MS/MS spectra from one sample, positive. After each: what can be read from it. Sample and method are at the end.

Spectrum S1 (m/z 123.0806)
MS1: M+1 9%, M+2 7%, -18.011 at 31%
123.081	1000 <precursor>
108.057	152 <C7H8O+•>
105.070	67 <C8H9+ (H2O lost)>
95.086	854 <C7H11+ (CO lost)>
95.049	66 <C6H7O+ (C2H4 lost)>
93.070	111 <C7H9+ (CH2O lost)>
81.070	193 <C6H9+ (C2H2O lost)>
80.050	59
79.055	46 <C6H7+ (C2H4O lost)>
67.054	474 <C5H7+ (C3H4O lost)>
Assignment: Ion formula C8H11O+; adduct and structure open. Possibly formed in the source. Elutes at 184 s. Energy setting: 30.

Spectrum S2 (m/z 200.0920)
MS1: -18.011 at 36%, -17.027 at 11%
200.092	67 <precursor>
182.082	1000 <C9H12NO3+ (H2O lost)>
165.055	153 <C9H9O3+ (H2O + NH3 lost)>
164.071	316 <C9H10NO2+ (2 H2O lost)>
154.086	69 <C8H12NO2+ (CH2O2 lost)>
141.001	41
137.060	427 <C8H9O2+ (CH5NO2 lost)>
136.076	317 <C8H10NO+ (CH2O2 + H2O lost)>
Assignment: C9H14NO4+; most likely C9H13NO4 as [M+H]+. No structure assigned. Elutes at 176 s. Energy setting: 30.

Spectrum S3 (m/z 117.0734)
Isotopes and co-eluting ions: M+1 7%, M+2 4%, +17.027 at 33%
117.073	1000 <precursor>
115.055	8
99.081	7
75.027	34 <C3H7S+ (C3H6 lost)>
71.069	15
69.070	274 <C5H9+ (CH4S lost)>
61.011	311 <C2H5S+ (C4H8 lost)>
Assignment: Ion formula C6H13S+; adduct and structure open. Elutes at 180 s. Energy setting: 30.

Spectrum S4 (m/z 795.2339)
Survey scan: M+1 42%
409.111	1000 <C17H22NaO10+>
247.058	134 <C11H12NaO5+>
185.042	210 <C6H10NaO5+>
Assignment: Ion formula C34H44NaO20+; adduct and structure open. Elutes at 177 s. Energy setting: 30.

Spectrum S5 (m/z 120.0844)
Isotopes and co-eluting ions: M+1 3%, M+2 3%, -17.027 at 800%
120.081	65
103.058	1000 <C5H11S+ (NH3 lost)>
102.055	58
96.995	60
74.060	217
61.011	180 <C2H5S+ (C3H9N lost)>
56.050	72 <C3H6N+ (C2H8S lost)>
Assignment: Ion formula C5H14NS+; adduct and structure open. Elutes at 189 s. Energy setting: 30.

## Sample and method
Source: Arabidopsis thaliana
Mass spectrometer: Thermo Q Exactive HF hybrid Orbitrap
Material: plant tissue
Method: HILIC amide, positive mode
Title: Arabidopsis Nit1 knockout metabolomics
